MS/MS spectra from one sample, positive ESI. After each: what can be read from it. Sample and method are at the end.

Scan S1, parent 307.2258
> 20 %: 307.2275 [C19H31O3+ (precursor)]	289.1801	275.2000 [C18H27O2+ (CH4O lost)]	159.1170 [C12H15+]	145.1013 [C11H13+]	137.0962 [C9H13O+]	135.0806 [C9H11O+]	133.1014 [C10H13+]	123.0802 [C8H11O+]	119.0858 [C9H11+]	109.0647 [C7H9O+]	107.0857 [C8H11+]	105.0697 [C8H9+]	95.0856 [C7H11+]	95.0492 [C6H7O+]	93.0700 [C7H9+]	91.0543 [C7H7+]	83.0857 [C6H11+]	81.0700 [C6H9+]	79.0543 [C6H7+]	69.0702 [C5H9+]	67.0546 [C5H7+].
Call: The ion is C19H31O3+. Retention 4.0 min.

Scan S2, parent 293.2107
> 20 %: 293.2100 [C18H29O3+ (precursor)]	275.2001 [C18H27O2+ (H2O lost)]	151.1117 [C10H15O+]	95.0856 [C7H11+]	95.0491 [C6H7O+]. ≤ 20 %: 251.1257	177.1271 [C12H17O+]	163.1117 [C11H15O+]	149.0958 [C10H13O+]	145.1010 [C11H13+]	133.1013 [C10H13+]	123.0804 [C8H11O+]	119.0855 [C9H11+]	109.1013 [C8H13+]	107.0855 [C8H11+]	93.0699 [C7H9+]	81.0700 [C6H9+]	79.0543 [C6H7+]	71.0859 [C5H11+]	69.0702 [C5H9+]	67.0546 [C5H7+]	55.0547 [C4H7+].
Call: The ion is C18H29O3+. Retention 4.0 min.

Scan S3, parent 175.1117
> 20 %: 175.1117 [C12H15O+ (precursor)]	157.1012 [C12H13+ (H2O lost)]. ≤ 20 %: 158.1044	147.1167 [C11H15+ (CO lost)]	147.0803 [C10H11O+ (C2H4 lost)]	142.0776 [C11H10+•]	133.1010 [C10H13+ (C2H2O lost)]	133.0648 [C9H9O+ (C3H6 lost)]	131.0854 [C10H11+ (C2H4O lost)]	129.0698 [C10H9+ (C2H6O lost)]	119.0854 [C9H11+ (C3H4O lost)]	109.0648 [C7H9O+ (C5H6 lost)]	107.0490 [C7H7O+ (C5H8 lost)]	105.0698 [C8H9+ (C4H6O lost)]	97.0648 [C6H9O+ (C6H6 lost)]	93.0700 [C7H9+ (C5H6O lost)]	91.0542 [C7H7+ (C5H8O lost)]	81.0700 [C6H9+ (C6H6O lost)]	79.0544 [C6H7+ (C6H8O lost)]	69.0701	67.0545 [C5H7+]	55.0183 [C3H3O+].
Call: The ion is C12H15O+. May be an in-source fragment. Retention 4.0 min.

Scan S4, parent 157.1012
> 20 %: 157.1012 [C12H13+ (precursor)]	129.0698 [C10H9+ (C2H4 lost)]. ≤ 20 %: 142.0777 [C11H10+•]	141.0696	133.9744	131.9738	130.0733	128.0618	125.0027	115.9642	115.0542 [C9H7+ (C3H6 lost)]	111.0742	110.0713	106.9918	97.0647	97.0076	91.0544 [C7H7+ (C5H6 lost)]	83.0857	79.0542 [C6H7+ (C6H6 lost)]	74.9377	56.9652.
Call: The ion is C12H13+. Retention 4.1 min.

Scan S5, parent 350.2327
> 20 %: 350.2328 [C20H32NO4+ (precursor)]	332.2218 [C20H30NO3+ (H2O lost)]	331.2280. ≤ 20 %: 333.2205	313.2149	157.1008 [C12H13+]	150.0917 [C9H12NO+]	149.0961 [C10H13O+]	147.1168 [C11H15+]	145.1013 [C11H13+]	135.1163 [C10H15+]	133.1011 [C10H13+]	121.1012 [C9H13+]	119.0856 [C9H11+]	107.0857 [C8H11+]	105.0695 [C8H9+]	95.0853 [C7H11+]	84.0807 [C5H10N+]	81.0701 [C6H9+]	79.0545 [C6H7+]	67.0547 [C5H7+]	55.0546 [C4H7+].
Call: The ion is C20H32NO4+. Retention 4.1 min.

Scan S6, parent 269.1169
> 20 %: 269.1168 [C17H17O3+ (precursor)]	251.1065 [C17H15O2+ (H2O lost)]	175.0753 [C11H11O2+ (C6H6O lost)]. ≤ 20 %: 252.1086	251.1788	223.1128	209.0972	176.0788	159.1176	147.0800 [C10H11O+]	133.1009	121.1011 [C9H13+]	121.0648 [C8H9O+]	119.0492	110.0715	107.0858	107.0489	95.0855 [C7H11+]	93.0698 [C7H9+]	83.0857	81.0697 [C6H9+]	67.0545 [C5H7+].
Call: The ion is C17H17O3+. Retention 4.1 min.

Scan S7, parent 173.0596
> 20 %: 173.0596 [C11H9O2+ (precursor)]	145.0647 [C10H9O+ (CO lost)]	117.0698 [C9H9+ (C2O2 lost)]	103.0542 [C8H7+ (C3H2O2 lost)]. ≤ 20 %: 158.1087	155.0603	150.0143	148.9771	145.1012	144.0565	131.0854	131.0491 [C9H7O+ (C2H2O lost)]	130.9662	127.0544	122.0190	115.0542 [C9H7+ (C2H2O2 lost)]	109.1012	105.0698	98.9838	95.0852	91.0541 [C7H7+ (C4H2O2 lost)]	67.0545.
Call: The ion is C11H9O2+. Retention 4.1 min.

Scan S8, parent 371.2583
> 20 %: 371.2580 [C24H35O3+ (precursor)]	353.2474 [C24H33O2+ (H2O lost)]. ≤ 20 %: 354.2503	335.2366 [C24H31O+ (2 H2O lost)]	283.2050 [C20H27O+ (C4H8O2 lost)]	259.1689 [C17H23O2+]	252.1869 [C19H24+•]	229.1585 [C16H21O+]	225.1637 [C17H21+]	211.1481 [C16H19+]	197.1322 [C15H17+]	185.1324 [C14H17+]	173.1325 [C13H17+]	159.1168 [C12H15+]	157.1012 [C12H13+]	145.1011 [C11H13+]	133.1011 [C10H13+]	119.0854 [C9H11+]	107.0854 [C8H11+]	101.0597 [C5H9O2+]	95.0855 [C7H11+]	81.0700 [C6H9+].
Call: The ion is C24H35O3+. Class: Steroids and steroid derivatives. Retention 4.2 min.

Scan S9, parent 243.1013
> 20 %: 133.0647 [C9H9O+]	123.0440 [C7H7O2+]	107.0491 [C7H7O+ hydroxybenzyl]. ≤ 20 %: 243.1015 [C15H15O3+ (precursor)]	149.0596 [C9H9O2+ (*C1COc2cc(O)ccc2C1)]	137.0597 [C8H9O2+]	134.0680	124.0473	121.0647 [C8H9O+]	105.0698 [C8H9+].
Call: [M+H]+ of Equol (C15H14O3); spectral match. Oc1ccc(C2COc3cc(O)ccc3C2)cc1. Class: Isoflavonoids. Retention 4.2 min.

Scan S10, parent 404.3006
> 20 %: 104.0706 [C4H10NO2+]	86.0601 [C4H8NO+]. ≤ 20 %: 404.3010 [C21H42NO6+ (precursor)]	290.1960	204.1595 [C10H22NO3+]	58.0656.
Call: Ion formula probably C21H42NO6+. This ion alone may not settle the call. Retention 4.2 min.

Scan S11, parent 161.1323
> 20 %: 161.1325 [C12H17+ (precursor)]	133.1012 [C10H13+ (C2H4 lost)]	119.0855 [C9H11+ (C3H6 lost)]	105.0699 [C8H9+ (C4H8 lost)]. ≤ 20 %: 159.1165	143.0851	138.0344	133.0656	131.0857	120.0887	117.0699 [C9H9+ (C3H8 lost)]	115.0539	107.0854 [C8H11+ (C4H6 lost)]	106.0735	95.0854 [C7H11+ (C5H6 lost)]	93.0699 [C7H9+ (C5H8 lost)]	91.0542 [C7H7+ (C5H10 lost)]	81.0701 [C6H9+ (C6H8 lost)]	79.0543 [C6H7+ (C6H10 lost)]	69.0701 [C5H9+ (C7H8 lost)]	67.0546 [C5H7+ (C7H10 lost)]	55.0547.
Call: The ion is C12H17+. Retention 4.2 min.

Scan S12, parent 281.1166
> 20 %: 133.0647 [C9H9O+]. ≤ 20 %: 281.1167 [C18H17O3+ (precursor)]	263.1064 [C18H15O2+ (H2O lost)]	248.0828	245.0959 [C18H13O+ (2 H2O lost)]	149.0597 [C9H9O2+]	134.0681	107.0491 [C7H7O+]	105.0700 [C8H9+].
Call: The ion is C18H17O3+. Class: Furanoid lignans. Retention 4.2 min.
Ranked candidates for C18H18O4 [M+H-H2O]+: Enterolactone, O=C1OCC(Cc2cccc(O)c2)C1Cc1cccc(O)c1, p=30%; other, p=70%

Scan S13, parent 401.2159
> 20 %: 213.1118 [C11H17O4+]	195.1015 [C11H15O3+]	189.1121 [C9H17O4+]	177.0909 [C11H13O2+]	167.1066 [C10H15O2+]	149.0960 [C10H13O+]	135.0804 [C9H11O+]	131.0856 [C10H11+]	125.0960 [C8H13O+]	121.1011 [C9H13+]	107.0855 [C8H11+]	97.1012 [C7H13+]	93.0699 [C7H9+]	83.0856 [C6H11+]	81.0700 [C6H9+]	67.0545 [C5H7+]	55.0547 [C4H7+]. ≤ 20 %: 171.1020 [C9H15O3+]	153.0913 [C9H13O2+]	133.0650 [C9H9O+]	117.0698 [C9H9+]	79.0544 [C6H7+].
Call: C20H33O8+; most likely C20H32O8 as [M+H]+. No structure assigned. Retention 4.3 min.

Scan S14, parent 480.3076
> 20 %: 184.0733 [C5H15NO4P+]	104.1069 [C5H14NO+]. ≤ 20 %: 480.3069 [C23H47NO7P+ (precursor)]	462.2641	337.2527	319.2432	287.2004	272.2082	271.2053	269.1896	254.1977	253.1950 [C19H25+]	209.1327	159.1168	147.1167	145.1012	126.0220	124.9996	121.1011	95.0854	86.0965 [C5H12N+]	60.0812.
Call: LPC 15:1, C23H46NO7P, [M+H]+; lysophosphatidylcholine by its class-specific fragments. The chain is known only by its carbons and double bonds. Retention 4.3 min.

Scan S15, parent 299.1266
> 20 %: 133.0647 [C9H9O+]	107.0491 [C7H7O+ (*Cc1cccc(O)c1)]. ≤ 20 %: 281.2261	281.1904	281.1168 [C18H17O3+ (H2O lost)]	271.1442	263.1790	263.1064 [C18H15O2+ (2 H2O lost)]	245.0957 [C18H13O+ (3 H2O lost)]	235.1115 [C17H15O+ (CH2O2 + H2O lost)]	185.1329	171.1172	159.0805 [C11H11O+]	157.1013	149.0598 [C9H9O2+]	145.0647 [C10H9O+]	143.0857	134.0682	121.0646 [C8H9O+]	105.0700 [C8H9+]	95.0853	81.0701.
Call: Neutral formula C18H18O4 ([M+H]+); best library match Enterolactone, SMILES Oc1cccc(CC2C(=O)OCC2Cc2cccc(O)c2)c1. No standard was run, so an isomer is possible. (Lignans, neolignans and related compounds / Furanoid lignans). Retention 4.3 min.

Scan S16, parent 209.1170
> 20 %: 209.1171 [C12H17O3+ (precursor)]	191.1064 [C12H15O2+ (H2O lost)]	163.1118 [C11H15O+ (CH2O2 lost)]	153.1271 [C10H17O+ (C2O2 lost)]	149.0963 [C10H13O+ (C2H4O2 lost)]	149.0595 [C9H9O2+ (C3H8O lost)]	145.1011 [C11H13+ (CH2O2 + H2O lost)]	135.1166 [C10H15+ (C2H2O3 lost)]	131.0854 [C10H11+ (C2H6O3 lost)]	125.0598 [C7H9O2+ (C5H8O lost)]	111.0803 [C7H11O+ (C5H6O2 lost)]	111.0440 [C6H7O2+ (C6H10O lost)]	107.0853 [C8H11+]	95.0855 [C7H11+]	93.0699 [C7H9+]	83.0493 [C5H7O+]	81.0700 [C6H9+]	79.0543 [C6H7+]	67.0545 [C5H7+]. ≤ 20 %: 173.0958 [C12H13O+ (2 H2O lost)]	99.0440 [C5H7O2+]	97.0648 [C6H9O+].
Call: The ion is C12H17O3+. Retention 4.3 min.

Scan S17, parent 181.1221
> 20 %: 181.1222 [C11H17O2+ (precursor)]	163.1116 [C11H15O+ (H2O lost)]	145.1012 [C11H13+ (2 H2O lost)]	135.1168 [C10H15+ (CH2O2 lost)]	121.1011 [C9H13+ (C2H4O2 lost)]	111.0804 [C7H11O+ (C4H6O lost)]	107.0853 [C8H11+ (C3H6O2 lost)]	97.0649 [C6H9O+ (C5H8O lost)]	93.0699 [C7H9+ (C4H8O2 lost)]	83.0492	81.0701 [C6H9+]	79.0544 [C6H7+]	67.0545 [C5H7+]	55.0183 [C3H3O+]. ≤ 20 %: 153.1275	121.0647 [C8H9O+ (C3H8O lost)]	119.0855 [C9H11+ (C2H6O2 lost)]	117.0698	107.0493 [C7H7O+ (C4H10O lost)]	95.0490 [C6H7O+ (C5H10O lost)]	91.0540 [C7H7+ (C4H10O2 lost)]	56.9653.
Call: Tentative: Dihydroactinidiolide (C11H16O2, [M+H]+), C1CCC(C)(C)C2=CC(=O)OC12C, or a close isomer. Retention 4.3 min.

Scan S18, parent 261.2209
> 20 %: 261.2213 [C18H29O+ (precursor)]	243.2103 [C18H27+ (H2O lost)]	161.1325 [C12H17+]	147.1170 [C11H15+]	145.1013 [C11H13+]	135.1166 [C10H15+]	133.1008 [C10H13+]	121.1012 [C9H13+]	119.0855 [C9H11+]	107.0855 [C8H11+]	105.0697 [C8H9+]	95.0856 [C7H11+]	93.0698 [C7H9+]	81.0700 [C6H9+]	67.0546 [C5H7+]. ≤ 20 %: 201.1637 [C15H21+ (C3H8O lost)]	173.1327 [C13H17+ (C5H12O lost)]	159.1167 [C12H15+]	131.0854 [C10H11+]	109.1013 [C8H13+]	91.0542 [C7H7+]	79.0544 [C6H7+].
Call: The ion is C18H29O+. Retention 4.4 min.

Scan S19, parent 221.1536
> 20 %: 221.1531 [C14H21O2+ (precursor)]	203.1436 [C14H19O+ (H2O lost)]	193.1586 [C13H21O+ (CO lost)]	185.1323 [C14H17+ (2 H2O lost)]	175.1478 [C13H19+ (CH2O2 lost)]	161.1321 [C12H17+ (C2H4O2 lost)]	147.1168 [C11H15+ (C3H6O2 lost)]	147.0807 [C10H11O+ (C4H10O lost)]	133.1012 [C10H13+ (C4H8O2 lost)]	119.0853 [C9H11+]	107.0857 [C8H11+]	105.0699 [C8H9+]	93.0697 [C7H9+]	81.0700 [C6H9+]	67.0547 [C5H7+]. ≤ 20 %: 121.1011 [C9H13+]	109.1008 [C8H13+]	107.0490 [C7H7O+]	95.0854 [C7H11+]	91.0541 [C7H7+]	79.0541 [C6H7+]	69.0701 [C5H9+].
Call: The ion is C14H21O2+. Retention 4.4 min.

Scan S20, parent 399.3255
> 20 %: 399.3264 [C27H43O2+ (precursor)]	381.3146 [C27H41O+ (H2O lost)]	255.2120 [C19H27+]	161.1326 [C12H17+]	159.1167 [C12H15+]	147.1172 [C11H15+]	145.1011 [C11H13+]	109.1011 [C8H13+]	107.0856 [C8H11+]	95.0854 [C7H11+]	93.0700 [C7H9+]	81.0701 [C6H9+]. ≤ 20 %: 317.2095	213.1632 [C16H21+]	173.1324 [C13H17+]	171.1172 [C13H15+]	135.1167 [C10H15+]	133.1010 [C10H13+]	121.1010 [C9H13+]	119.0854 [C9H11+]	105.0697 [C8H9+]	67.0544 [C5H7+].
Call: The ion is C27H43O2+. Class: Steroids and steroid derivatives. Retention 4.4 min.

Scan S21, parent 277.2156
> 20 %: 277.2158 [C18H29O2+ (precursor)]	149.1325 [C11H17+]	135.1167 [C10H15+]	133.1012 [C10H13+]	121.1012 [C9H13+]	107.0855 [C8H11+]	95.0855 [C7H11+]	93.0699 [C7H9+]	81.0700 [C6H9+]	79.0544 [C6H7+]	67.0545 [C5H7+]. ≤ 20 %: 259.2055 [C18H27O+ (H2O lost)]	163.1117 [C11H15O+]	161.1324 [C12H17+]	147.1168 [C11H15+]	119.0855 [C9H11+]	109.1012 [C8H13+]	105.0698 [C8H9+]	91.0542 [C7H7+]	83.0855 [C6H11+]	69.0702 [C5H9+]	55.0547 [C4H7+].
Call: The ion is C18H29O2+. Retention 4.4 min.

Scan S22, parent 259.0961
> 20 %: 165.0546 [C9H9O3+ (*C(C)C(=O)c1ccc(O)cc1O)]	149.0597 [C9H9O2+ (*C(=O)C(C)c1ccc(O)cc1)]	121.0647 [C8H9O+ (*C(C)c1ccc(O)cc1)]. ≤ 20 %: 259.0962 [C15H15O4+ (precursor)]	241.0857 [C15H13O3+ (H2O lost)]	213.0909 [C14H13O2+ (CH2O2 lost)]	150.0630	137.0596 [C8H9O2+]	119.0491 [C8H7O+]	93.0699.
Call: O-Desmethylangolensin, CC(C(=O)c1ccc(O)cc1O)c1ccc(O)cc1; C15H14O4, [M+H]+. No standard was run. Class: Stilbenes. Retention 4.4 min.
Ranked candidates for C15H14O4 [M+H]+: O-Desmethylangolensin, CC(C(=O)c1ccc(O)cc1O)c1ccc(O)cc1, p=97%; other, p=3%

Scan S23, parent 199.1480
> 20 %: 199.1482 [C15H19+ (precursor)]	157.1012 [C12H13+ (C3H6 lost)]	143.0856 [C11H11+ (C4H8 lost)]	74.0967. ≤ 20 %: 171.1172 [C13H15+ (C2H4 lost)]	156.0934	145.1015 [C11H13+ (C4H6 lost)]	133.0627	129.0703 [C10H9+ (C5H10 lost)]	100.0756	93.0703 [C7H9+]	91.0542 [C7H7+]	83.0856 [C6H11+]	81.0702 [C6H9+]	79.0545 [C6H7+]	72.0723	63.9267.
Call: The ion is C15H19+. Retention 4.5 min.

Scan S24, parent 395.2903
> 20 %: 395.2870 [C22H39N2O4+ (precursor)]	377.2800 [C22H37N2O3+ (H2O lost)]	359.2682 [C22H35N2O2+ (2 H2O lost)]	330.2415 [C21H32NO2+ (CH7NO2 lost)]	87.0917 [C4H11N2+]	70.0654 [C4H8N+]. ≤ 20 %: 377.1943	273.1859	245.1899 [C17H25O+]	175.0752 [C11H11O2+]	163.0755 [C10H11O2+]	159.1167 [C12H15+]	147.1167 [C11H15+]	147.0802 [C10H11O+]	123.1168 [C9H15+]	109.1009 [C8H13+]	107.0854 [C8H11+]	95.0854 [C7H11+]	88.0758 [C4H10NO+]	81.0701 [C6H9+]	69.0702 [C5H9+]	67.0546 [C5H7+].
Call: The ion is C22H39N2O4+. Retention 4.5 min.

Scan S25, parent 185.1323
> 20 %: 185.1324 [C14H17+ (precursor)]	143.0855 [C11H11+ (C3H6 lost)]. ≤ 20 %: 170.1087 [C13H14+•]	157.1013 [C12H13+ (C2H4 lost)]	156.0930 [C12H12+•]	149.0965	142.0774 [C11H10+•]	139.1118	129.0699 [C10H9+ (C4H8 lost)]	128.0617 [C10H8+•]	121.1012 [C9H13+ (C5H4 lost)]	107.0854 [C8H11+ (C6H6 lost)]	105.0697 [C8H9+ (C6H8 lost)]	97.1011	93.0697 [C7H9+ (C7H8 lost)]	91.0541	84.9598	83.0856	81.0699 [C6H9+]	79.0541 [C6H7+]	69.0703 [C5H9+]	55.0547 [C4H7+].
Call: The ion is C14H17+. Retention 4.5 min.

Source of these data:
Sample origin: Mus musculus
Mass spectrometer: Q Exactive
Extract: methanol-water (1:1)
Latitude and longitude as deposited: 42.06 N, 87.67 W
Material: stool
Sleep: sleep deprivation
Method: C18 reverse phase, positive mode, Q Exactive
Strain: C57BL/6N
Treatment: MV
Time: post stress
Project: ONR Primary - Stool
